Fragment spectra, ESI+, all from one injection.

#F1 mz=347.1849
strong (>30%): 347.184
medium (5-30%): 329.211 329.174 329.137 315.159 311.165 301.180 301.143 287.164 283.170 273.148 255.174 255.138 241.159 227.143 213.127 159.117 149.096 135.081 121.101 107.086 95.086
Ion formula C20H27O5+; adduct and structure open. Observed at 936 s.
Peak assignments: 347.184: C20H27O5+ precursor | 329.174: C20H25O4+ (loss of H2O) | 315.159: C19H23O4+ (loss of CH4O) | 311.165: C20H23O3+ (loss of 2 H2O) | 301.180: C19H25O3+ (loss of CH2O2) | 301.143: C18H21O4+ (loss of C2H6O) | 287.164: C18H23O3+ (loss of C2H4O2) | 283.170: C19H23O2+ (loss of CH2O2 + H2O) | 273.148: C17H21O3+ (loss of C3H6O2) | 255.174: C18H23O+ (loss of C2H4O4) | 255.138: C17H19O2+ (loss of C3H8O3) | 241.159: C17H21O+ | 227.143: C16H19O+ | 213.127: C15H17O+ | 159.117: C12H15+ | 149.096: C10H13O+ | 135.081: C9H11O+ | 121.101: C9H13+ | 107.086: C8H11+ | 95.086: C7H11+

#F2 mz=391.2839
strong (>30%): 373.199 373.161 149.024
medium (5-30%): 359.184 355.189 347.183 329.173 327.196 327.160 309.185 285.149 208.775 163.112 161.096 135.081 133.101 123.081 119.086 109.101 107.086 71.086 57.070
Ion formula C24H39O4+; adduct and structure open. Observed at 958 s.
Possible structures for C24H38O4 [M+H]+ (probability): 7% CC1=CC2CC(C)=C(CCC3(C)CCC(C(C)C(=O)O)OO3)C(C)(C)C2CC1 | 4% Dioctyl Phthalate, CCCCCCCCOC(=O)c1ccccc1C(=O)OCCCCCCCC | 89% other
Peak assignments: 163.112: C11H15O+ | 161.096: C11H13O+ | 149.024: C8H5O3+ | 135.081: C9H11O+ | 133.101: C10H13+ | 123.081: C8H11O+ | 119.086: C9H11+ | 109.101: C8H13+ | 107.086: C8H11+ | 71.086: C5H11+ | 57.070: C4H9+

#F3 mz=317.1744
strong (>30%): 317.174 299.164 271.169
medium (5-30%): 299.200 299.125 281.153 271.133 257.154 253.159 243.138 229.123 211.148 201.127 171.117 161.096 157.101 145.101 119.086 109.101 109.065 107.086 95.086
Ion formula C19H25O4+; adduct and structure open. Observed at 958 s.
Peak assignments: 317.174: C19H25O4+ precursor | 299.164: C19H23O3+ (loss of H2O) | 281.153: C19H21O2+ (loss of 2 H2O) | 271.169: C18H23O2+ (loss of CH2O2) | 271.133: C17H19O3+ (loss of C2H6O) | 257.154: C17H21O2+ (loss of C2H4O2) | 253.159: C18H21O+ (loss of CH2O2 + H2O) | 243.138: C16H19O2+ (loss of C3H6O2) | 229.123: C15H17O2+ (loss of C4H8O2) | 211.148: C16H19+ | 201.127: C14H17O+ | 171.117: C13H15+ | 161.096: C11H13O+ | 157.101: C12H13+ | 145.101: C11H13+ | 119.086: C9H11+ | 109.101: C8H13+ | 109.065: C7H9O+ | 107.086: C8H11+ | 95.086: C7H11+

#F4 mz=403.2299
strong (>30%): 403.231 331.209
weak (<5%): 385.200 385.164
C18H36NaO8+; most likely C18H36O8 as [M+Na]+. No structure assigned. Likely class: Carboxylic acids and derivatives. Observed at 962 s.
Possible structures for C18H36O8 [M+Na]+ (probability): 27% CCC(C)COCCOCCOCCOCCOCCOCCC(=O)O | 22% CCCCCOCCOCCOCCOCCOCCOCCC(=O)O | 5% CC(O)COC(C)COC(C)COC(C)COC(C)COCCC(=O)O | 46% other
Peak assignments: 403.231: C18H36NaO8+ precursor | 331.209: C15H32NaO6+ (loss of C3H4O2)

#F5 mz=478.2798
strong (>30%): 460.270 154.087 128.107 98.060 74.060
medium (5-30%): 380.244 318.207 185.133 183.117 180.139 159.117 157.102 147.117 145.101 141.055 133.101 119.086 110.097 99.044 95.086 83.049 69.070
C26H40NO7+; most likely C26H39NO7 as [M+H]+. No structure assigned. Observed at 976 s.
Peak assignments: 460.270: C26H38NO6+ (loss of H2O) | 380.244: C21H34NO5+ (loss of C5H6O2) | 318.207: C19H28NO3+ | 185.133: C14H17+ | 183.117: C14H15+ | 180.139: C11H18NO+ | 159.117: C12H15+ | 157.102: C12H13+ | 154.087: C8H12NO2+ | 147.117: C11H15+ | 145.101: C11H13+ | 141.055: C7H9O3+ | 133.101: C10H13+ | 128.107: C7H14NO+ | 119.086: C9H11+ | 110.097: C7H12N+ | 99.044: C5H7O2+ | 98.060: C5H8NO+ | 95.086: C7H11+ | 83.049: C5H7O+ | 74.060: C3H8NO+ | 69.070: C5H9+

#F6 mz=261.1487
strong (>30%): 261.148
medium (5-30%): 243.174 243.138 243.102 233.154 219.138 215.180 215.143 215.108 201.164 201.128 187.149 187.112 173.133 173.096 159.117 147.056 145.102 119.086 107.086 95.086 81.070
Ion formula C16H21O3+; adduct and structure open. Observed at 988 s.
Peak assignments: 261.148: C16H21O3+ precursor | 243.138: C16H19O2+ (loss of H2O) | 233.154: C15H21O2+ (loss of CO) | 219.138: C14H19O2+ (loss of C2H2O) | 215.143: C15H19O+ (loss of CH2O2) | 215.108: C14H15O2+ (loss of C2H6O) | 201.128: C14H17O+ (loss of C2H4O2) | 187.149: C14H19+ (loss of C2H2O3) | 187.112: C13H15O+ (loss of C3H6O2) | 173.133: C13H17+ (loss of C3H4O3) | 173.096: C12H13O+ (loss of C4H8O2) | 159.117: C12H15+ | 145.102: C11H13+ | 119.086: C9H11+ | 107.086: C8H11+ | 95.086: C7H11+ | 81.070: C6H9+

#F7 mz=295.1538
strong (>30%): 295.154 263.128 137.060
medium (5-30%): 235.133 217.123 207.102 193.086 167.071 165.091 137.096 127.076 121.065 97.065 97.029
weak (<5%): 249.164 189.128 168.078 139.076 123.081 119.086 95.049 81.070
Ion formula C16H23O5+; adduct and structure open. Observed at 989 s.
Peak assignments: 295.154: C16H23O5+ precursor | 263.128: C15H19O4+ (loss of CH4O) | 235.133: C14H19O3+ (loss of C2H4O2) | 217.123: C14H17O2+ (loss of C2H6O3) | 207.102: C12H15O3+ (loss of C4H8O2) | 193.086: C11H13O3+ | 189.128: C13H17O+ | 168.078: C9H12O3+• | 167.071: C9H11O3+ | 165.091: C10H13O2+ | 139.076: C8H11O2+ | 137.096: C9H13O+ | 137.060: C8H9O2+ | 127.076: C7H11O2+ | 123.081: C8H11O+ | 121.065: C8H9O+ | 119.086: C9H11+ | 97.065: C6H9O+ | 97.029: C5H5O2+ | 95.049: C6H7O+ | 81.070: C6H9+

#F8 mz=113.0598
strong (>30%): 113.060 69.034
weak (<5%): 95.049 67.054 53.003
Ion formula C6H9O2+; adduct and structure open. Observed at 994 s.
Peak assignments: 113.060: C6H9O2+ precursor | 95.049: C6H7O+ (loss of H2O) | 69.034: C4H5O+ (loss of C2H4O) | 67.054: C5H7+ (loss of CH2O2) | 53.003: C3HO+ (loss of C3H8O)

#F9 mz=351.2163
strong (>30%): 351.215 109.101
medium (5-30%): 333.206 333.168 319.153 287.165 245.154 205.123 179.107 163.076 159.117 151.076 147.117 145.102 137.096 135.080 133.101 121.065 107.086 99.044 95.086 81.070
Ion formula C20H31O5+; adduct and structure open. Observed at 999 s.
Peak assignments: 351.215: C20H31O5+ precursor | 333.206: C20H29O4+ (loss of H2O) | 287.165: C18H23O3+ (loss of C2H8O2) | 245.154: C16H21O2+ | 205.123: C13H17O2+ | 179.107: C11H15O2+ | 163.076: C10H11O2+ | 159.117: C12H15+ | 151.076: C9H11O2+ | 147.117: C11H15+ | 145.102: C11H13+ | 137.096: C9H13O+ | 135.080: C9H11O+ | 133.101: C10H13+ | 121.065: C8H9O+ | 109.101: C8H13+ | 107.086: C8H11+ | 99.044: C5H7O2+ | 95.086: C7H11+ | 81.070: C6H9+

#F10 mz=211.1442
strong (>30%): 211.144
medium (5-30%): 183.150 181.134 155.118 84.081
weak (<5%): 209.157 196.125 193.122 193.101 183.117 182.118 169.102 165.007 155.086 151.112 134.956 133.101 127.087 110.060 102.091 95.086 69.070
Ion formula C11H19N2O2+; adduct and structure open. Observed at 1002 s.
Peak assignments: 211.144: C11H19N2O2+ precursor | 183.150: C10H19N2O+ (loss of CO) | 182.118: C10H16NO2+ (loss of CH3N) | 181.134: C10H17N2O+ (loss of CH2O) | 155.118: C8H15N2O+ (loss of C3H4O) | 151.112: C10H15O+ (loss of CH4N2O) | 133.101: C10H13+ (loss of CH6N2O2) | 127.087: C6H11N2O+ (loss of C5H8O) | 110.060: C6H8NO+ | 102.091: C5H12NO+ | 95.086: C7H11+ | 84.081: C5H10N+ | 69.070: C5H9+

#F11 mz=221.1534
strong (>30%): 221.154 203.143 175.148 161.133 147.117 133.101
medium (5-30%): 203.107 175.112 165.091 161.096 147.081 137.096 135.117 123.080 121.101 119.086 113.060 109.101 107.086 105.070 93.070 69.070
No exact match. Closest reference: 5-hydroxyculmorin, CC1(C)C(O)CCC2(C)C3C(O)CC2(C)C(O)C31 ([M+H-2H2O]+ 219.1743), shifted by +1.9793 (+O -CH2). Ion formula C14H21O2+. The link is tentative. Observed at 1017 s.
Peak assignments: 221.154: C14H21O2+ precursor | 203.143: C14H19O+ (loss of H2O) | 175.148: C13H19+ (loss of CH2O2) | 175.112: C12H15O+ (loss of C2H6O) | 165.091: C10H13O2+ (loss of C4H8) | 161.133: C12H17+ (loss of C2H4O2) | 161.096: C11H13O+ (loss of C3H8O) | 147.117: C11H15+ (loss of C3H6O2) | 147.081: C10H11O+ (loss of C4H10O) | 137.096: C9H13O+ (loss of C5H8O) | 135.117: C10H15+ (loss of C4H6O2) | 133.101: C10H13+ (loss of C4H8O2) | 123.080: C8H11O+ (loss of C6H10O) | 121.101: C9H13+ | 119.086: C9H11+ | 113.060: C6H9O2+ | 109.101: C8H13+ | 107.086: C8H11+ | 105.070: C8H9+ | 93.070: C7H9+ | 69.070: C5H9+

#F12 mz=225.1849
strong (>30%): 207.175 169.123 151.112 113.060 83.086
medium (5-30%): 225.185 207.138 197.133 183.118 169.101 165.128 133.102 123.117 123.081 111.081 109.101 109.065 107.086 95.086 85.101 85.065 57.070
C14H25O2+; most likely C14H24O2 as [M+H]+. No structure assigned. Observed at 1031 s.
Peak assignments: 225.185: C14H25O2+ precursor | 207.175: C14H23O+ (loss of H2O) | 169.123: C10H17O2+ (loss of C4H8) | 165.128: C11H17O+ (loss of C3H8O) | 151.112: C10H15O+ (loss of C4H10O) | 123.117: C9H15+ | 123.081: C8H11O+ | 113.060: C6H9O2+ | 111.081: C7H11O+ | 109.101: C8H13+ | 109.065: C7H9O+ | 107.086: C8H11+ | 95.086: C7H11+ | 85.101: C6H13+ | 85.065: C5H9O+ | 83.086: C6H11+ | 57.070: C4H9+

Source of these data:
Instrument: Q Exactive HF
Material: river surface water
Extract: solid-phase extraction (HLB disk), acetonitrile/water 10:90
Setting: river, Luxembourg monitoring
Method: LC-HRMS Q Exactive HF, positive mode
Study: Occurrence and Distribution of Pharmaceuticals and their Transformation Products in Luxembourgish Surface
